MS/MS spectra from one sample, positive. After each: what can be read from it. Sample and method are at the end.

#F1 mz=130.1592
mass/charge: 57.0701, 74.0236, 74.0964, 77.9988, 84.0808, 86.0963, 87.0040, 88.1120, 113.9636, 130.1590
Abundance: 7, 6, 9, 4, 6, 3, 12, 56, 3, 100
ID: The ion is C8H20N+. Observed at 389 s.
Assigned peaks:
- 130.1590 precursor
- 88.1120 C5H14N+ (loss of C3H6)
- 86.0963 C5H12N+ (loss of C3H8)
- 74.0964 C4H12N+ (loss of C4H8)
- 57.0701 C4H9+ (loss of C4H11N)

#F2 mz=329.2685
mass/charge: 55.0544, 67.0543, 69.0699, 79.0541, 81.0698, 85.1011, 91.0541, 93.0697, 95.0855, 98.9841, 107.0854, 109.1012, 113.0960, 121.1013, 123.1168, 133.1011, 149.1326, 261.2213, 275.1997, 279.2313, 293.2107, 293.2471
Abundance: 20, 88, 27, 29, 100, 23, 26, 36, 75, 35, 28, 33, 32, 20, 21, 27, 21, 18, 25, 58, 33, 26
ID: Level 3: related to FA 18:1, with +CH2O2 (+46.0055 Da). So [M+H]+ of C19H36O4. The link is tentative. Observed at 390 s.
Assigned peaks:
- 293.2471 C19H33O2+ (loss of 2 H2O)
- 149.1326 C11H17+
- 133.1011 C10H13+
- 123.1168 C9H15+
- 121.1013 C9H13+
- 113.0960 C7H13O+
- 109.1012 C8H13+
- 107.0854 C8H11+
- 95.0855 C7H11+
- 93.0697 C7H9+
- 85.1011 C6H13+
- 81.0698 C6H9+
- 79.0541 C6H7+
- 69.0699 C5H9+
- 67.0543 C5H7+
- 55.0544 C4H7+

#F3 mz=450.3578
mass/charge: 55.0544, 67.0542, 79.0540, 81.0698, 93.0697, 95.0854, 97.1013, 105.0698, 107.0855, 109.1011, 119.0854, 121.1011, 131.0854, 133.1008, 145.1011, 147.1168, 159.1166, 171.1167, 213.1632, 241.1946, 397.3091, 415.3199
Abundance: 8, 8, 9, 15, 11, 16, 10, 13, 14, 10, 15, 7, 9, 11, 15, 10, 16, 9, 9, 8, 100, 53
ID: The ion is C27H48NO4+. Class: Steroids and steroid derivatives. Observed at 390 s.
Assigned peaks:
- 415.3199 C27H43O3+ (loss of H2O + NH3)
- 397.3091 C27H41O2+ (loss of 2 H2O + NH3)
- 241.1946 C18H25+
- 213.1632 C16H21+
- 171.1167 C13H15+
- 159.1166 C12H15+
- 147.1168 C11H15+
- 145.1011 C11H13+
- 133.1008 C10H13+
- 131.0854 C10H11+
- 121.1011 C9H13+
- 119.0854 C9H11+
- 109.1011 C8H13+
- 107.0855 C8H11+
- 105.0698 C8H9+
- 97.1013 C7H13+
- 95.0854 C7H11+
- 93.0697 C7H9+
- 81.0698 C6H9+
- 79.0540 C6H7+
- 67.0542 C5H7+
- 55.0544 C4H7+

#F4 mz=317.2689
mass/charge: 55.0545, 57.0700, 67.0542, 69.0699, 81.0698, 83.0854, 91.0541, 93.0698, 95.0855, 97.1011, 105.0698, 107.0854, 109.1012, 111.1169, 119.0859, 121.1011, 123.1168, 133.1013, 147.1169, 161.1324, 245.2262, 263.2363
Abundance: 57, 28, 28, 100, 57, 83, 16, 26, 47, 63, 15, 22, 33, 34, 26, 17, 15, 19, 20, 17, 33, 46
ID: Formula C18H36O4, ion [M+H]+. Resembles 9,10-Dihydroxystearic acid (CCCCCCCCC(O)C(O)CCCCCCCC(=O)O) but not peak for peak; possibly an isomer. In shorthand, FA 18:0;O2. Chain isomers are possible. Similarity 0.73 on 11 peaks. Observed at 390 s.
Assigned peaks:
- 263.2363 C18H31O+ (loss of 3 H2O)
- 109.1012 C8H13+
- 97.1011 C7H13+
- 95.0855 C7H11+
- 83.0854 C6H11+
- 81.0698 C6H9+
- 69.0699 C5H9+
- 67.0542 C5H7+
- 57.0700 C4H9+
- 55.0545 C4H7+

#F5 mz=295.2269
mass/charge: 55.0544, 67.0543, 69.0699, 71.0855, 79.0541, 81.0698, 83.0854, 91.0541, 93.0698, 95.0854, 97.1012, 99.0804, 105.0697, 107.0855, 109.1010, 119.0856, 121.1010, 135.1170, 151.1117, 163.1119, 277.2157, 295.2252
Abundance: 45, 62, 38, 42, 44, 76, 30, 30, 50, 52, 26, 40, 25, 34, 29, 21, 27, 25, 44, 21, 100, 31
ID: The ion is C18H31O3+. Observed at 390 s.
Assigned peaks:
- 295.2252 precursor
- 277.2157 C18H29O2+ (loss of H2O)
- 163.1119 C11H15O+
- 151.1117 C10H15O+
- 135.1170 C10H15+
- 121.1010 C9H13+
- 119.0856 C9H11+
- 109.1010 C8H13+
- 107.0855 C8H11+
- 105.0697 C8H9+
- 99.0804 C6H11O+
- 97.1012 C7H13+
- 95.0854 C7H11+
- 93.0698 C7H9+
- 91.0541 C7H7+
- 83.0854 C6H11+
- 81.0698 C6H9+
- 79.0541 C6H7+
- 71.0855 C5H11+
- 69.0699 C5H9+
- 67.0543 C5H7+
- 55.0544 C4H7+

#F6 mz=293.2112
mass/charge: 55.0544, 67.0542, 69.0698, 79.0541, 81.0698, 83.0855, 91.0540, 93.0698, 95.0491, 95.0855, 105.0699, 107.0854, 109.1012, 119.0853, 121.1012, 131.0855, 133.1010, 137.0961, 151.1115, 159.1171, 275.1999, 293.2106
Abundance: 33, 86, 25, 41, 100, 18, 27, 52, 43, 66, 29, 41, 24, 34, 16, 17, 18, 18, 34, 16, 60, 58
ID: The ion is C18H29O3+. Possibly formed in the source. Observed at 390 s.
Assigned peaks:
- 293.2106 precursor
- 275.1999 C18H27O2+ (loss of H2O)
- 159.1171 C12H15+
- 151.1115 C10H15O+
- 137.0961 C9H13O+
- 133.1010 C10H13+
- 131.0855 C10H11+
- 121.1012 C9H13+
- 119.0853 C9H11+
- 109.1012 C8H13+
- 107.0854 C8H11+
- 105.0699 C8H9+
- 95.0855 C7H11+
- 95.0491 C6H7O+
- 93.0698 C7H9+
- 91.0540 C7H7+
- 83.0855 C6H11+
- 81.0698 C6H9+
- 79.0541 C6H7+
- 69.0698 C5H9+
- 67.0542 C5H7+
- 55.0544 C4H7+

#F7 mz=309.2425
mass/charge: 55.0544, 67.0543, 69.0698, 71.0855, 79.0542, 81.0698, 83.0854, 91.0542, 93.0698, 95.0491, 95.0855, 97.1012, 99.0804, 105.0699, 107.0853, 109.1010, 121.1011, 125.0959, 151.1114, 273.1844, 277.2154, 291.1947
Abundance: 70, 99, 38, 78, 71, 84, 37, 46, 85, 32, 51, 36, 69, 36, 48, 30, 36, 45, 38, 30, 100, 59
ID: The ion is C19H33O3+. Class: Fatty Acyls. Observed at 391 s.
Assigned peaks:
- 277.2154 C18H29O2+ (loss of CH4O)
- 151.1114 C10H15O+
- 125.0959 C8H13O+
- 121.1011 C9H13+
- 109.1010 C8H13+
- 107.0853 C8H11+
- 105.0699 C8H9+
- 99.0804 C6H11O+
- 97.1012 C7H13+
- 95.0855 C7H11+
- 95.0491 C6H7O+
- 93.0698 C7H9+
- 91.0542 C7H7+
- 83.0854 C6H11+
- 81.0698 C6H9+
- 79.0542 C6H7+
- 71.0855 C5H11+
- 69.0698 C5H9+
- 67.0543 C5H7+
- 55.0544 C4H7+

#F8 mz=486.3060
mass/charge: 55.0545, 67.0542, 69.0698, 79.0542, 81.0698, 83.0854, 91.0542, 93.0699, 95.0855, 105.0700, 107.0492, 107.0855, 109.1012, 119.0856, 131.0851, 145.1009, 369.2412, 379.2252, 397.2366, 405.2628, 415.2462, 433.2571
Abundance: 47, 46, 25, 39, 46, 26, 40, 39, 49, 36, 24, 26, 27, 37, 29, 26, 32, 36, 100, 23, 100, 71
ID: C25H44NO8+; most likely C25H40O8 as [M+NH4]+. No structure assigned. Observed at 391 s.
Assigned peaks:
- 433.2571 C25H37O6+ (loss of 2 H2O + NH3)
- 415.2462 C25H35O5+ (loss of H9NO3)
- 405.2628 C24H37O5+ (loss of CH7NO3)
- 397.2366 C25H33O4+ (loss of H11NO4)
- 369.2412 C24H33O3+
- 145.1009 C11H13+
- 131.0851 C10H11+
- 119.0856 C9H11+
- 109.1012 C8H13+
- 107.0855 C8H11+
- 107.0492 C7H7O+
- 105.0700 C8H9+
- 95.0855 C7H11+
- 93.0699 C7H9+
- 91.0542 C7H7+
- 83.0854 C6H11+
- 81.0698 C6H9+
- 79.0542 C6H7+
- 69.0698 C5H9+
- 67.0542 C5H7+
- 55.0545 C4H7+

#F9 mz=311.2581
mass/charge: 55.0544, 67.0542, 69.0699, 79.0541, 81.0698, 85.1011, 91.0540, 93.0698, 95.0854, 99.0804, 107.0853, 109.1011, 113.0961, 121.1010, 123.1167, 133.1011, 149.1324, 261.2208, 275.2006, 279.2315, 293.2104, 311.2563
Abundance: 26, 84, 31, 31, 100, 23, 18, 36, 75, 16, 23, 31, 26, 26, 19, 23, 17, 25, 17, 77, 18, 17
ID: The ion is C19H35O3+. Observed at 391 s.
Assigned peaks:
- 311.2563 precursor
- 279.2315 C18H31O2+ (loss of CH4O)
- 261.2208 C18H29O+ (loss of CH6O2)
- 149.1324 C11H17+
- 133.1011 C10H13+
- 123.1167 C9H15+
- 121.1010 C9H13+
- 113.0961 C7H13O+
- 109.1011 C8H13+
- 107.0853 C8H11+
- 99.0804 C6H11O+
- 95.0854 C7H11+
- 93.0698 C7H9+
- 91.0540 C7H7+
- 85.1011 C6H13+
- 81.0698 C6H9+
- 79.0541 C6H7+
- 69.0699 C5H9+
- 67.0542 C5H7+
- 55.0544 C4H7+

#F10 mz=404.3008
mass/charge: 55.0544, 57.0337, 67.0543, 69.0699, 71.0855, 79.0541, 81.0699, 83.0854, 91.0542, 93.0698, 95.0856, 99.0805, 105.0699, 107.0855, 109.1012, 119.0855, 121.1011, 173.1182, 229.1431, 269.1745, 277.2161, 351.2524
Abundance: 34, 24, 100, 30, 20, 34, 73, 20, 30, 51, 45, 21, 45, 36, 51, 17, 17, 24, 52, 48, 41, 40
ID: C21H42NO6+; most likely C21H38O6 as [M+NH4]+. No structure assigned. Observed at 392 s.
Assigned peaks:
- 351.2524 C21H35O4+ (loss of 2 H2O + NH3)
- 277.2161 C18H29O2+
- 229.1431 C12H21O4+
- 121.1011 C9H13+
- 119.0855 C9H11+
- 109.1012 C8H13+
- 107.0855 C8H11+
- 105.0699 C8H9+
- 99.0805 C6H11O+
- 95.0856 C7H11+
- 93.0698 C7H9+
- 91.0542 C7H7+
- 83.0854 C6H11+
- 81.0699 C6H9+
- 79.0541 C6H7+
- 71.0855 C5H11+
- 69.0699 C5H9+
- 67.0543 C5H7+
- 57.0337 C3H5O+
- 55.0544 C4H7+

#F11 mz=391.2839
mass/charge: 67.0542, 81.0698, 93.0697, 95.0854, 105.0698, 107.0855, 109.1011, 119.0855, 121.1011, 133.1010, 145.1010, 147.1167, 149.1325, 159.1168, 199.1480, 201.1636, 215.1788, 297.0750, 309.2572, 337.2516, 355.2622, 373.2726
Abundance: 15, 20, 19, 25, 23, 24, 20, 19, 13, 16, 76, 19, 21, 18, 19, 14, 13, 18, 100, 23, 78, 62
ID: [M+H]+ of 12-Ketolithocholic acid (C24H38O4); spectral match. CC(CCC(=O)O)C1CCC2C3CCC4CC(O)CCC4(C)C3CC(=O)C12C. Observed at 392 s.
Assigned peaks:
- 373.2726 C24H37O3+ (loss of H2O)
- 355.2622 C24H35O2+ (loss of 2 H2O)
- 337.2516 C24H33O+ (loss of 3 H2O)
- 309.2572 C23H33+ (loss of CH6O4)
- 215.1788 C16H23+
- 201.1636 C15H21+
- 199.1480 C15H19+
- 159.1168 C12H15+
- 149.1325 C11H17+
- 147.1167 C11H15+
- 145.1010 C11H13+
- 133.1010 C10H13+
- 121.1011 C9H13+
- 119.0855 C9H11+
- 109.1011 C8H13+
- 107.0855 C8H11+
- 105.0698 C8H9+
- 95.0854 C7H11+
- 93.0697 C7H9+
- 81.0698 C6H9+

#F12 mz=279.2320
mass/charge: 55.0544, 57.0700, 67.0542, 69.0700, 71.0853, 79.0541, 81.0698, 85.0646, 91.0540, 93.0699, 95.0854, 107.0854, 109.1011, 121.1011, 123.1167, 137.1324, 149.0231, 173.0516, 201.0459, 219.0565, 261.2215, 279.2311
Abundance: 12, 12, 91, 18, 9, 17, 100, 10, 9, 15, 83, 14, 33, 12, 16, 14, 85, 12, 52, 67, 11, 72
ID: The ion is C18H31O2+. Observed at 392 s.
Assigned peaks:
- 279.2311 precursor
- 261.2215 C18H29O+ (loss of H2O)
- 137.1324 C10H17+
- 123.1167 C9H15+
- 121.1011 C9H13+
- 109.1011 C8H13+
- 107.0854 C8H11+
- 95.0854 C7H11+
- 93.0699 C7H9+
- 91.0540 C7H7+
- 85.0646 C5H9O+
- 81.0698 C6H9+
- 79.0541 C6H7+
- 71.0853 C5H11+
- 69.0700 C5H9+
- 67.0542 C5H7+
- 57.0700 C4H9+
- 55.0544 C4H7+

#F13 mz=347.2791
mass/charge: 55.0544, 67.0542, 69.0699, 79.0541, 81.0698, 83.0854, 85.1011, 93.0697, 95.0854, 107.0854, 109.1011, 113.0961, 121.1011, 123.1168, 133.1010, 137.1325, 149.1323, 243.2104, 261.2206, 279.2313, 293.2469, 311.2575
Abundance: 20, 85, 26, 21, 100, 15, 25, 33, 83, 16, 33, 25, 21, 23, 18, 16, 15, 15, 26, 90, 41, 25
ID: C19H39O5+; most likely C19H38O5 as [M+H]+. No structure assigned. Observed at 393 s.
Candidates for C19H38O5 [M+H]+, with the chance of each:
- 30% methyl (9S,12S,13S)-9,12,13-trihydroxyoctadecanoate, CCCCCC(O)C(O)CCC(O)CCCCCCCC(=O)OC
- 5% methyl 9,10,13-trihydroxyoctadecanoate, CCCCCC(O)CCC(O)C(O)CCCCCCCC(=O)OC
- 3% methyl 9,10,12-trihydroxyoctadecanoate, CCCCCCC(O)CC(O)C(O)CCCCCCCC(=O)OC
- 3% CCCCCC(O)C(O)CC(O)CCCCCCCCC(=O)OC (in silico)
- 59% none of these
Assigned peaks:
- 311.2575 C19H35O3+ (loss of 2 H2O)
- 293.2469 C19H33O2+ (loss of 3 H2O)
- 279.2313 C18H31O2+ (loss of CH8O3)
- 261.2206 C18H29O+ (loss of CH10O4)
- 243.2104 C18H27+
- 149.1323 C11H17+
- 137.1325 C10H17+
- 133.1010 C10H13+
- 123.1168 C9H15+
- 121.1011 C9H13+
- 113.0961 C7H13O+
- 109.1011 C8H13+
- 107.0854 C8H11+
- 95.0854 C7H11+
- 93.0697 C7H9+
- 85.1011 C6H13+
- 83.0854 C6H11+
- 81.0698 C6H9+
- 79.0541 C6H7+
- 69.0699 C5H9+
- 67.0542 C5H7+
- 55.0544 C4H7+

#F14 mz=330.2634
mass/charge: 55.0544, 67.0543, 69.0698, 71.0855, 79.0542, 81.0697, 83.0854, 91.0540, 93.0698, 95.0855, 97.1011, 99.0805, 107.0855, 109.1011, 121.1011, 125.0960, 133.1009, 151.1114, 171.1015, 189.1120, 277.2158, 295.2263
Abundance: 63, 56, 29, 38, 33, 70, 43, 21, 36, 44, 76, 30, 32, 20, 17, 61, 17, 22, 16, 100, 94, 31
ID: The ion is C18H36NO4+. Observed at 393 s.
Assigned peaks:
- 295.2263 C18H31O3+ (loss of H2O + NH3)
- 277.2158 C18H29O2+ (loss of 2 H2O + NH3)
- 189.1120 C9H17O4+
- 171.1015 C9H15O3+
- 151.1114 C10H15O+
- 133.1009 C10H13+
- 125.0960 C8H13O+
- 121.1011 C9H13+
- 109.1011 C8H13+
- 107.0855 C8H11+
- 99.0805 C6H11O+
- 97.1011 C7H13+
- 95.0855 C7H11+
- 93.0698 C7H9+
- 91.0540 C7H7+
- 83.0854 C6H11+
- 81.0697 C6H9+
- 79.0542 C6H7+
- 71.0855 C5H11+
- 69.0698 C5H9+
- 67.0543 C5H7+
- 55.0544 C4H7+

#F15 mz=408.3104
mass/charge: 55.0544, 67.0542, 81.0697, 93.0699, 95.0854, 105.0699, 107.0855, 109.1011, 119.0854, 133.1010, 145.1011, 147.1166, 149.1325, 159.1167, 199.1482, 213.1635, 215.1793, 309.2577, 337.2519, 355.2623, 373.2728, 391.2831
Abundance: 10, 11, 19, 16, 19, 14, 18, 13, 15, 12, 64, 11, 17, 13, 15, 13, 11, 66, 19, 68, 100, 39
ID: 12-Ketolithocholic acid, C24H38O4, [M+NH4]+, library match (level 2). SMILES C1CC2(C)C(CCC3C2CC(=O)C2(C)C(C(C)CCC(=O)O)CCC32)CC1O. Observed at 393 s.
Assigned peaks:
- 391.2831 C24H39O4+ (loss of NH3)
- 373.2728 C24H37O3+ (loss of H2O + NH3)
- 355.2623 C24H35O2+ (loss of 2 H2O + NH3)
- 337.2519 C24H33O+ (loss of H9NO3)
- 309.2577 C23H33+ (loss of CH9NO4)
- 215.1793 C16H23+
- 213.1635 C16H21+
- 199.1482 C15H19+
- 159.1167 C12H15+
- 149.1325 C11H17+
- 147.1166 C11H15+
- 145.1011 C11H13+
- 133.1010 C10H13+
- 119.0854 C9H11+
- 109.1011 C8H13+
- 107.0855 C8H11+
- 105.0699 C8H9+
- 95.0854 C7H11+
- 93.0699 C7H9+
- 81.0697 C6H9+
- 67.0542 C5H7+
- 55.0544 C4H7+

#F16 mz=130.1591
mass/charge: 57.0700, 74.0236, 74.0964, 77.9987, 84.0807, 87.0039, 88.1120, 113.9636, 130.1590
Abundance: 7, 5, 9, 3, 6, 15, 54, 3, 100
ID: The ion is C8H20N+. Observed at 393 s.
Assigned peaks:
- 130.1590 precursor
- 88.1120 C5H14N+ (loss of C3H6)
- 74.0964 C4H12N+ (loss of C4H8)
- 57.0700 C4H9+ (loss of C4H11N)

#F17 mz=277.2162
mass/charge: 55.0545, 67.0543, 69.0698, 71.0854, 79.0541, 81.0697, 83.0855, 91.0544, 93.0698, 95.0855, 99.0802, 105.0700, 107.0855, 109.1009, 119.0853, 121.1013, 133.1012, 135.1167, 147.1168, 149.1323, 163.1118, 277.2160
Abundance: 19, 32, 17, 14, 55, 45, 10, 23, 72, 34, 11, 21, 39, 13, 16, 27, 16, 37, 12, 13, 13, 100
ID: The ion is C18H29O2+. Observed at 393 s.
Assigned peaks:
- 277.2160 precursor
- 163.1118 C11H15O+
- 149.1323 C11H17+
- 147.1168 C11H15+
- 135.1167 C10H15+
- 133.1012 C10H13+
- 121.1013 C9H13+
- 119.0853 C9H11+
- 109.1009 C8H13+
- 107.0855 C8H11+
- 105.0700 C8H9+
- 99.0802 C6H11O+
- 95.0855 C7H11+
- 93.0698 C7H9+
- 91.0544 C7H7+
- 83.0855 C6H11+
- 81.0697 C6H9+
- 79.0541 C6H7+
- 71.0854 C5H11+
- 69.0698 C5H9+
- 67.0543 C5H7+
- 55.0545 C4H7+

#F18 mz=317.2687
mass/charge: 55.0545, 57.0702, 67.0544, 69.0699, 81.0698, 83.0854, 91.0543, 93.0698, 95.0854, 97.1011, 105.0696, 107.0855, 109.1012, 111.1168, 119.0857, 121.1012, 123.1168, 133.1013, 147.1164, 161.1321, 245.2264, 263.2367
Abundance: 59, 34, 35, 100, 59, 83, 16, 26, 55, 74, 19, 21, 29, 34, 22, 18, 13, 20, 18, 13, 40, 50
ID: C18H36O4, [M+H]+: 9,10-Dihydroxystearic acid or an isomer (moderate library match). C(CCCCC(=O)O)CCC(O)C(O)CCCCCCCC Lipid shorthand: FA 18:0;O2. Chain, branch and double-bond positions are not determined. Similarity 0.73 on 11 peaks. Observed at 393 s.
Assigned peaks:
- 263.2367 C18H31O+ (loss of 3 H2O)
- 109.1012 C8H13+
- 97.1011 C7H13+
- 95.0854 C7H11+
- 83.0854 C6H11+
- 81.0698 C6H9+
- 69.0699 C5H9+
- 67.0544 C5H7+
- 57.0702 C4H9+
- 55.0545 C4H7+

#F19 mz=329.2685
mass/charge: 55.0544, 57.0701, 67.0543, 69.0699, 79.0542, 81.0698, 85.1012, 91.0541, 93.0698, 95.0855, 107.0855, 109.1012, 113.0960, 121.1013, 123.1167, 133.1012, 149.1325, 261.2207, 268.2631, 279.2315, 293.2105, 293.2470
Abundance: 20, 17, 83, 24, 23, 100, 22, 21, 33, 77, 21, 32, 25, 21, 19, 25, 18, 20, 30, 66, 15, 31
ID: C19H37O4+; most likely C19H36O4 as [M+H]+. No structure assigned. Observed at 394 s.
Assigned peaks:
- 293.2470 C19H33O2+ (loss of 2 H2O)
- 279.2315 C18H31O2+ (loss of CH6O2)
- 261.2207 C18H29O+ (loss of CH8O3)
- 149.1325 C11H17+
- 133.1012 C10H13+
- 123.1167 C9H15+
- 121.1013 C9H13+
- 113.0960 C7H13O+
- 109.1012 C8H13+
- 107.0855 C8H11+
- 95.0855 C7H11+
- 93.0698 C7H9+
- 91.0541 C7H7+
- 85.1012 C6H13+
- 81.0698 C6H9+
- 79.0542 C6H7+
- 69.0699 C5H9+
- 67.0543 C5H7+
- 57.0701 C4H9+
- 55.0544 C4H7+

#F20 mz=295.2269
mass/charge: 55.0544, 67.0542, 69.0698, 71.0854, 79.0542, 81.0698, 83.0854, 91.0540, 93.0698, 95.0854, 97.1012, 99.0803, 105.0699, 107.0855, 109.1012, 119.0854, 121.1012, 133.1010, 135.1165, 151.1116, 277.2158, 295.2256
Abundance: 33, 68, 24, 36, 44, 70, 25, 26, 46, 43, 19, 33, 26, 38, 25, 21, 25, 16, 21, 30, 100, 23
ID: The ion is C18H31O3+. Observed at 394 s.
Assigned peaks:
- 295.2256 precursor
- 277.2158 C18H29O2+ (loss of H2O)
- 151.1116 C10H15O+
- 135.1165 C10H15+
- 133.1010 C10H13+
- 121.1012 C9H13+
- 119.0854 C9H11+
- 109.1012 C8H13+
- 107.0855 C8H11+
- 105.0699 C8H9+
- 99.0803 C6H11O+
- 97.1012 C7H13+
- 95.0854 C7H11+
- 93.0698 C7H9+
- 91.0540 C7H7+
- 83.0854 C6H11+
- 81.0698 C6H9+
- 79.0542 C6H7+
- 71.0854 C5H11+
- 69.0698 C5H9+
- 67.0542 C5H7+
- 55.0544 C4H7+

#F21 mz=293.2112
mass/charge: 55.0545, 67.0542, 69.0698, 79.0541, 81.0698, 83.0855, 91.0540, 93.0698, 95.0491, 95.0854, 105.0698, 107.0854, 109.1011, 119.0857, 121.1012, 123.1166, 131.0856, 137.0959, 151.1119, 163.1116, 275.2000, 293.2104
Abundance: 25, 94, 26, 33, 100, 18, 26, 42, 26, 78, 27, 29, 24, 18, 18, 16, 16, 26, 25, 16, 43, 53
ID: The ion is C18H29O3+. Possibly formed in the source. Observed at 394 s.
Assigned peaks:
- 293.2104 precursor
- 275.2000 C18H27O2+ (loss of H2O)
- 163.1116 C11H15O+
- 151.1119 C10H15O+
- 137.0959 C9H13O+
- 131.0856 C10H11+
- 123.1166 C9H15+
- 121.1012 C9H13+
- 119.0857 C9H11+
- 109.1011 C8H13+
- 107.0854 C8H11+
- 105.0698 C8H9+
- 95.0854 C7H11+
- 95.0491 C6H7O+
- 93.0698 C7H9+
- 91.0540 C7H7+
- 83.0855 C6H11+
- 81.0698 C6H9+
- 79.0541 C6H7+
- 69.0698 C5H9+
- 67.0542 C5H7+
- 55.0545 C4H7+

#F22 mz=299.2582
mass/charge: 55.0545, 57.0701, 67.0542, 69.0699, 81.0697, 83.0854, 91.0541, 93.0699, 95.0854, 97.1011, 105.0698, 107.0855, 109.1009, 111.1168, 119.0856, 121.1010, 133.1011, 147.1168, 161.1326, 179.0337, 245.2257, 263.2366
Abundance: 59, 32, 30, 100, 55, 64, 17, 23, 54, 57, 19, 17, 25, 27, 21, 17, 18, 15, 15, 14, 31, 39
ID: The ion is C18H35O3+. Observed at 394 s.
Assigned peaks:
- 263.2366 C18H31O+ (loss of 2 H2O)
- 245.2257 C18H29+ (loss of 3 H2O)
- 161.1326 C12H17+
- 147.1168 C11H15+
- 133.1011 C10H13+
- 121.1010 C9H13+
- 119.0856 C9H11+
- 111.1168 C8H15+
- 109.1009 C8H13+
- 107.0855 C8H11+
- 105.0698 C8H9+
- 97.1011 C7H13+
- 95.0854 C7H11+
- 93.0699 C7H9+
- 91.0541 C7H7+
- 83.0854 C6H11+
- 81.0697 C6H9+
- 69.0699 C5H9+
- 67.0542 C5H7+
- 57.0701 C4H9+
- 55.0545 C4H7+

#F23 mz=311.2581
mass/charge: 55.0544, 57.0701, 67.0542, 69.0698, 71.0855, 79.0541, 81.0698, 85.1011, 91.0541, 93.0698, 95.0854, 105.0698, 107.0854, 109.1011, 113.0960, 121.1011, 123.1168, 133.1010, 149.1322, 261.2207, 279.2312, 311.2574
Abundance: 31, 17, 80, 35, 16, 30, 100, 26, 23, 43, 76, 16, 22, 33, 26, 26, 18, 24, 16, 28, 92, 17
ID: The ion is C19H35O3+. Observed at 395 s.
Assigned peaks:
- 311.2574 precursor
- 279.2312 C18H31O2+ (loss of CH4O)
- 261.2207 C18H29O+ (loss of CH6O2)
- 149.1322 C11H17+
- 133.1010 C10H13+
- 123.1168 C9H15+
- 121.1011 C9H13+
- 113.0960 C7H13O+
- 109.1011 C8H13+
- 107.0854 C8H11+
- 105.0698 C8H9+
- 95.0854 C7H11+
- 93.0698 C7H9+
- 91.0541 C7H7+
- 85.1011 C6H13+
- 81.0698 C6H9+
- 79.0541 C6H7+
- 71.0855 C5H11+
- 69.0698 C5H9+
- 67.0542 C5H7+
- 57.0701 C4H9+
- 55.0544 C4H7+

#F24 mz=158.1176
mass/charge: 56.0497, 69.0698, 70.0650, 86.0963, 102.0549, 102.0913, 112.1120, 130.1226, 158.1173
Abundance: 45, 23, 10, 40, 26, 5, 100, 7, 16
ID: C8H16NO2+; most likely C8H15NO2 as [M+H]+. No structure assigned. Observed at 395 s.
Candidates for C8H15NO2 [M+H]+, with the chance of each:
- 13% 2-(ethenylamino)-4-methylpentanoic acid, C=CNC(CC(C)C)C(=O)O
- 4% 2-methyl-4-(2-methylpropyl)-1,3-oxazolidin-5-one, CC(C)CC1NC(C)OC1=O
- 83% none of these
Assigned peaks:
- 158.1173 precursor
- 130.1226 C7H16NO+ (loss of CO)
- 112.1120 C7H14N+ (loss of CH2O2)
- 102.0913 C5H12NO+ (loss of C3H4O)
- 102.0549 C4H8NO2+ (loss of C4H8)
- 86.0963 C5H12N+ (loss of C3H4O2)
- 70.0650 C4H8N+ (loss of C4H8O2)
- 69.0698 C5H9+ (loss of C3H7NO2)
- 56.0497 C3H6N+

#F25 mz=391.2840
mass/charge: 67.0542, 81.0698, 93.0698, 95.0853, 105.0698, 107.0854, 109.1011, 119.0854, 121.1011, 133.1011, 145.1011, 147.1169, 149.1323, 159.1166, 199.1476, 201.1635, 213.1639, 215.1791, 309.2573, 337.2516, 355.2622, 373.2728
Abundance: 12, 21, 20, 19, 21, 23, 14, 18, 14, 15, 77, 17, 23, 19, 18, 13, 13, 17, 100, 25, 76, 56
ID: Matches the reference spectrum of 12-Ketolithocholic acid. Formula C24H38O4, ion [M+H]+, structure CC(CCC(=O)O)C1CCC2C3CCC4CC(O)CCC4(C)C3CC(=O)C12C. Observed at 396 s.
Assigned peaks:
- 373.2728 C24H37O3+ (loss of H2O)
- 355.2622 C24H35O2+ (loss of 2 H2O)
- 337.2516 C24H33O+ (loss of 3 H2O)
- 309.2573 C23H33+ (loss of CH6O4)
- 215.1791 C16H23+
- 213.1639 C16H21+
- 201.1635 C15H21+
- 199.1476 C15H19+
- 159.1166 C12H15+
- 149.1323 C11H17+
- 147.1169 C11H15+
- 145.1011 C11H13+
- 133.1011 C10H13+
- 121.1011 C9H13+
- 119.0854 C9H11+
- 109.1011 C8H13+
- 107.0854 C8H11+
- 105.0698 C8H9+
- 95.0853 C7H11+
- 93.0698 C7H9+
- 81.0698 C6H9+

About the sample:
Species: Mus musculus
Instrument: Q Exactive
Title: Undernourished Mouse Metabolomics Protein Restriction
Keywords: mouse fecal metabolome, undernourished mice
